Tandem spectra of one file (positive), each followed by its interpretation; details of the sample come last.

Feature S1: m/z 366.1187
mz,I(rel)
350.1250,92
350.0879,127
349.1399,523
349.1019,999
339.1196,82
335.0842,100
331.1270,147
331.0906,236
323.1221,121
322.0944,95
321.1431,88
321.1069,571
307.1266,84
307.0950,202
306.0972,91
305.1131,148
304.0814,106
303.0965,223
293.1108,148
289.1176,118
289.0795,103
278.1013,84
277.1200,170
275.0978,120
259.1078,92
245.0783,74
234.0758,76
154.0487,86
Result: Unassigned. RT 1.2 min.

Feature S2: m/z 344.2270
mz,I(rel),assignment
327.1998,232,C14H31O8+
327.1364,177,
327.1013,94,
326.1531,179,
326.1205,265,
316.1623,73,
316.1219,215,
316.0833,55,
312.1064,173,
309.0961,68,
308.1453,55,
308.1135,215,
300.1704,99,
299.1381,97,
298.1306,99,
298.1079,77,
294.0979,94,
290.1035,103,
284.1330,67,
281.1024,84,
280.1191,121,
266.1022,90,
256.0973,67,
208.0963,76,
177.1118,215,C8H17O4+
148.1114,299,
133.0853,999,C6H13O3+
89.0591,840,C4H9O2+
Result: Ion formula C14H34NO8+; adduct and structure open. RT 3.0 min.

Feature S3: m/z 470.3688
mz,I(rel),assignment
470.3679,999,C24H48N5O4+ precursor
454.3463,14,
453.3413,69,C24H45N4O4+
452.3583,33,C24H46N5O3+
435.3307,13,C24H43N4O3+
358.2888,22,
357.2846,172,C18H37N4O3+
340.2578,46,C18H34N3O3+
339.2749,12,C18H35N4O2+
322.2475,37,C18H32N3O2+
244.2009,47,C12H26N3O2+
228.1586,7,C12H22NO3+
227.1745,40,C12H23N2O2+
226.1902,12,C12H24N3O+
209.1645,14,C12H21N2O+
114.0909,14,C6H12NO+
Result: Likely formula C24H47N5O4 ([M+H]+, ion C24H48N5O4+). RT 3.0 min.
Possible structures (probability): NCCCCCC(=O)NCCCCCC(=O)NCCCCCC(=O)NCCCCCC(N)=O as [M+H]+ (in silico), p=0.18; O=C1CCCCCNC(=O)CCCCCNC(=O)CCCCCNC(=O)CCCCCN1 as [M+NH4]+, p=0.05; other, p=0.77

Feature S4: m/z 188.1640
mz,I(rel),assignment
188.1639,999,C10H22NO2+ precursor
168.0565,25,
142.1586,103,C9H20N+
140.0617,9,
132.1015,50,C6H14NO2+
100.1117,12,C6H14N+
86.0960,19,C5H12N+
Result: Likely formula C10H21NO2 ([M+H]+, ion C10H22NO2+). Likely class: Carboxylic acids and derivatives. RT 3.1 min.
Possible structures for C10H21NO2 [M+H]+ (probability): 2-(dibutylamino)acetic acid, CCCCN(CCCC)CC(=O)O, p=0.36; other, p=0.64

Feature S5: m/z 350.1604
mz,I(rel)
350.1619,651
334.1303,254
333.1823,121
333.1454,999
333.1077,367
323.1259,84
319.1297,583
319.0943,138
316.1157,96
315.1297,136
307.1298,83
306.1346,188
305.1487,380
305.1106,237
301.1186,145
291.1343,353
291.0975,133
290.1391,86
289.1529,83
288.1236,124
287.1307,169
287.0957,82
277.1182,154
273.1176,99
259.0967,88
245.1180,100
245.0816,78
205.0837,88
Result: Unknown. RT 3.2 min.

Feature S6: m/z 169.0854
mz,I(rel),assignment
169.0857,999,C9H13O3+ precursor
151.0749,201,C9H11O2+
141.0906,70,C8H13O2+
127.0749,130,C7H11O2+
123.0800,369,C8H11O+
113.0592,21,C6H9O2+
111.0435,489,C6H7O2+
109.0643,398,C7H9O+
85.0644,34,C5H9O+
81.0694,24,C6H9+
Result: Likely formula C9H12O3 ([M+H]+, ion C9H13O3+). RT 3.5 min.
Possible structures for C9H12O3 [M+H]+ (probability): 3-methyl-2-(3-oxobutyl)-2H-furan-5-one, CC(=O)CCC1OC(=O)C=C1C, p=0.40; 3,5-dimethyl-5-(2-oxopropyl)furan-2-one, CC(=O)CC1(C)C=C(C)C(=O)O1, p=0.10; CC(=O)CCC1=C(C)COC1=O (in silico), p=0.05; other, p=0.45

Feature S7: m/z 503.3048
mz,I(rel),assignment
485.2020,49,
177.1115,113,C8H17O4+ from *CCOCCOCCOCCO
133.0854,810,C6H13O3+ from *CCOCCOCCO
107.0698,76,C4H11O3+ from *OCCOCCO
89.0592,999,C4H9O2+ from *CCOCCO
87.0435,78,C4H7O2+
Result: Level 2: undecaethylene glycol | C22H46O12 | [M+H]+ | OCCOCCOCCOCCOCCOCCOCCOCCOCCOCCOCCO. RT 3.7 min.

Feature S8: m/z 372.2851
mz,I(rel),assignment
372.2848,999,C19H38N3O4+ precursor
356.2619,26,
355.2578,159,C19H35N2O4+
354.2741,37,C19H36N3O3+
340.2580,23,C18H34N3O3+
322.2476,19,C18H32N3O2+
260.2044,25,
259.2010,255,C13H27N2O3+
243.1776,13,
242.1745,125,C13H24NO3+
227.1749,45,C12H23N2O2+
209.1639,14,C12H21N2O+
146.1171,25,C7H16NO2+
114.0910,37,C6H12NO+
Result: Likely formula C19H37N3O4 ([M+H]+, ion C19H38N3O4+). RT 3.7 min.
Possible structures for C19H37N3O4 [M+H]+ (probability): COC(=O)CCCCCNC(=O)CCCCCNC(=O)CCCCCN (in silico), p=0.21; other, p=0.79

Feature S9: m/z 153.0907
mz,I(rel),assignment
153.0901,999,C9H13O2+ precursor
135.0799,99,C9H11O+
125.0955,49,C8H13O+
125.0592,967,C7H9O2+
111.0799,969,C7H11O+
111.0435,693,C6H7O2+
107.0849,89,C8H11+
95.0486,41,C6H7O+
93.0693,717,C7H9+
Result: Ion formula C9H13O2+; adduct and structure open. RT 3.9 min.

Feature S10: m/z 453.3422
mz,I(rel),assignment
453.3418,999,C24H45N4O4+ precursor
436.3346,132,
435.3315,326,C24H43N4O3+
337.2313,24,
336.2267,94,C18H30N3O3+
326.2791,42,C18H36N3O2+
226.1906,48,C12H24N3O+
211.1513,14,
210.1671,16,
210.1484,88,C12H20NO2+
209.1641,107,C12H21N2O+
100.1116,27,C6H14N+
Result: Ion formula C24H45N4O4+; adduct and structure open. RT 4.1 min.

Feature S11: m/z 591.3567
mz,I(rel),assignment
177.1113,116,C8H17O4+ from *CCOCCOCCOCCO
134.0887,44,
133.0853,790,C6H13O3+ from *CCOCCOCCO
107.0696,70,
89.0591,999,C4H9O2+ from *CCOCCO
87.0435,131,C4H7O2+
Result: Level 2: HO-PEG13-OH | C26H54O14 | [M+H]+ | OCCOCCOCCOCCOCCOCCOCCOCCOCCOCCOCCOCCOCCO. RT 4.1 min.

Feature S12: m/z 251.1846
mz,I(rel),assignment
223.1118,101,
223.0732,44,
205.1210,41,
193.0828,84,
167.0517,113,
153.0362,121,
139.0208,135,
125.1322,41,C9H17+
117.0905,380,C6H13O2+
83.0850,46,C6H11+
69.0695,92,C5H9+
59.0487,999,C3H7O+
57.0331,55,C3H5O+
Result: Likely formula C12H26O5 ([M+H]+, ion C12H27O5+). RT 4.2 min.
Possible structures for C12H26O5 [M+H]+ (probability): Tetrapropylene glycol, CC(O)COC(C)COC(C)COC(C)CO, p=0.44; CC(O)COC(C)COCC(C)OCC(C)O, p=0.04; other, p=0.52

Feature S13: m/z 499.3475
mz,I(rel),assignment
499.3448,191,C25H47N4O6+ precursor
482.3207,44,C25H44N3O6+
467.3208,110,C24H43N4O5+
369.2374,50,C19H33N2O5+
368.2528,44,C19H34N3O4+
357.2851,149,C18H37N4O3+
341.2403,251,
340.2584,996,C18H34N3O3+
339.2746,172,C18H35N4O2+
323.2308,44,C18H31N2O3+
322.2478,60,C18H32N3O2+
256.1532,53,C13H22NO4+
244.2012,250,C12H26N3O2+
228.1588,258,C12H22NO3+
227.1747,515,C12H23N2O2+
226.1905,124,C12H24N3O+
223.1443,67,
210.1482,66,C12H20NO2+
209.1639,109,C12H21N2O+
131.1175,59,C6H15N2O+
114.0908,999,C6H12NO+
Result: Likely formula C25H46N4O6 ([M+H]+, ion C25H47N4O6+). RT 4.5 min.
Possible structures for C25H46N4O6 [M+H]+ (probability): COC(=O)CCCCC(=O)NCCCCCC(=O)NCCCCCC(=O)NCCCCCC(N)=O (in silico), p=0.14; other, p=0.86

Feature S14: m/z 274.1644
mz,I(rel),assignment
259.1101,75,
256.1683,82,
256.1315,132,
256.0966,180,
246.1488,117,
246.1130,209,
242.1174,75,
242.0811,82,
239.1276,136,C13H19O4+
232.1330,85,
232.0956,68,
230.0899,84,
228.1393,82,
228.1022,144,
215.1270,504,C11H19O4+
214.1229,78,
214.0857,117,
211.1313,69,C12H19O3+
203.1047,51,
200.1064,87,
193.1207,53,C12H17O2+
175.1095,55,
144.1003,53,C7H14NO2+
113.0585,95,C6H9O2+
101.0585,50,C5H9O2+
99.0436,999,C5H7O2+
85.1003,70,C6H13+
85.0280,778,C4H5O2+
Result: [M+H]+ of CAR 6:1;O, C13H23NO5 (rule-based lipid annotation). RT 4.6 min.

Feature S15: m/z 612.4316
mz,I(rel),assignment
612.4297,74,C31H58N5O7+ precursor
580.4033,46,C30H54N5O6+
470.3689,118,C24H48N5O4+
454.3254,140,C24H44N3O5+
453.3420,527,C24H45N4O4+
452.3582,113,C24H46N5O3+
435.3324,45,
369.2366,40,C19H33N2O5+
357.2849,319,C18H37N4O3+
341.2419,521,C18H33N2O4+
340.2582,581,C18H34N3O3+
339.2745,187,C18H35N4O2+
323.2319,64,C18H31N2O3+
322.2475,165,C18H32N3O2+
244.2013,205,C12H26N3O2+
228.1586,398,C12H22NO3+
227.1746,546,C12H23N2O2+
226.1908,129,C12H24N3O+
223.1437,70,C12H19N2O2+
210.1476,63,C12H20NO2+
209.1640,181,C12H21N2O+
114.0908,999,C6H12NO+
Result: Likely formula C31H57N5O7 ([M+H]+, ion C31H58N5O7+). RT 4.7 min.
Possible structures for C31H57N5O7 [M+H]+ (probability): COC(=O)CCCCC(=O)NCCCCCC(=O)NCCCCCC(=O)NCCCCCC(=O)NCCCCCC(N)=O (in silico), p=0.10; other, p=0.90

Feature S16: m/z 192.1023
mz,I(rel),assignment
192.1001,729,C11H14NO2+ precursor
174.9518,95,
174.0907,999,C11H12NO+
174.0544,42,
164.1062,99,C10H14NO+
146.0959,326,C10H12N+
Result: Ion formula C11H14NO2+; adduct and structure open. RT 4.8 min.

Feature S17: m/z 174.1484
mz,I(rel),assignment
174.1483,999,C9H20NO2+ precursor
157.1219,700,C9H17O2+
156.1379,340,C9H18NO+
113.0957,442,C7H13O+
95.0851,39,C7H11+
85.1008,325,C6H13+
62.0597,934,C2H8NO+
Result: Likely formula C9H19NO2 ([M+H]+, ion C9H20NO2+). RT 4.8 min.
Possible structures for C9H19NO2 [M+H]+ (probability): N-(2-hydroxyethyl)heptanamide, CCCCCCC(=O)NCCO, p=0.18; 2-aminoethyl heptanoate, CCCCCCC(=O)OCCN, p=0.13; other, p=0.69

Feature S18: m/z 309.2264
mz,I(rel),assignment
281.1222,49,
175.1326,68,C9H19O3+
117.0905,698,C6H13O2+
99.0799,47,C6H11O+
59.0487,999,C3H7O+
57.0331,50,C3H5O+
Result: Likely formula C15H32O6 ([M+H]+, ion C15H33O6+). Likely class: Organooxygen compounds. RT 4.8 min.
Possible structures for C15H32O6 [M+H]+ (probability): PPG (5), CC(O)COC(C)COC(C)COC(C)COC(C)CO, p=0.30; CC(O)COCC(C)OC(C)COCC(C)OC(C)CO, p=0.04; CC(O)COC(C)COCC(C)OCC(C)OCC(C)O, p=0.04; other, p=0.62

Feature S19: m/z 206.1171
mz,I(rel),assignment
206.1170,999,C12H16NO2+ precursor
188.1062,405,C12H14NO+
188.0703,110,
160.0750,36,C10H10NO+
145.0643,38,C10H9O+
Result: Ion formula C12H16NO2+; adduct and structure open. RT 4.9 min.

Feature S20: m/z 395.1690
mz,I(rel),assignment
395.1674,999,C20H27O8+ precursor
377.1592,342,C20H25O7+
377.1154,145,
363.1539,174,
359.1483,202,C20H23O6+
349.1652,180,
345.1351,138,
335.1475,173,C18H23O6+
335.1120,143,C17H19O7+
331.1528,286,C19H23O5+
317.1377,276,C18H21O5+
317.1010,135,C17H17O6+
313.1414,168,C19H21O4+
303.1219,179,C17H19O5+
299.1263,199,C18H19O4+
289.1410,192,
289.1060,188,C16H17O5+
285.1450,130,
275.1251,152,
271.1314,181,C17H19O3+
271.0946,118,
261.1104,133,C15H17O4+
257.1159,196,C16H17O3+
247.1316,127,C15H19O3+
245.1151,156,
243.1005,136,C15H15O3+
229.1216,123,C15H17O2+
215.1059,140,C14H15O2+
Result: Likely formula C20H26O8 ([M+H]+, ion C20H27O8+). RT 5.1 min.

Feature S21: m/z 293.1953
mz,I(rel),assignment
293.1926,72,C14H29O6+ precursor
275.1237,44,
247.1301,53,
233.1152,63,
101.0592,999,C5H9O2+
Result: Ion formula C14H29O6+; adduct and structure open. RT 5.5 min.

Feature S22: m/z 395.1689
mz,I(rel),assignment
395.1684,999,C20H27O8+ precursor
377.1587,236,C20H25O7+
363.1404,116,
359.1487,123,C20H23O6+
349.1685,163,
345.1308,96,C19H21O6+
335.1493,159,
331.1537,172,C19H23O5+
317.1378,218,C18H21O5+
313.1432,94,C19H21O4+
303.1558,105,
303.1224,110,C17H19O5+
299.1268,163,C18H19O4+
297.1838,89,
289.1425,129,C17H21O4+
285.1475,84,C18H21O3+
275.1265,94,C16H19O4+
271.1320,136,C17H19O3+
261.1104,86,C15H17O4+
257.1165,103,C16H17O3+
243.1374,98,C16H19O2+
243.1017,113,
233.1149,85,
231.1006,87,C14H15O3+
229.1217,109,C15H17O2+
217.1217,86,C14H17O2+
215.1056,95,C14H15O2+
203.1058,95,C13H15O2+
Result: Likely formula C20H26O8 ([M+H]+, ion C20H27O8+). RT 5.6 min.

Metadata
Source given for the study: environmental samples
Mass spectrometer: Q Exactive
This injection: setting: GOSHIP cruise, Pacific, deep water (>500 m); material: deep seawater dissolved organic matter
Dataset: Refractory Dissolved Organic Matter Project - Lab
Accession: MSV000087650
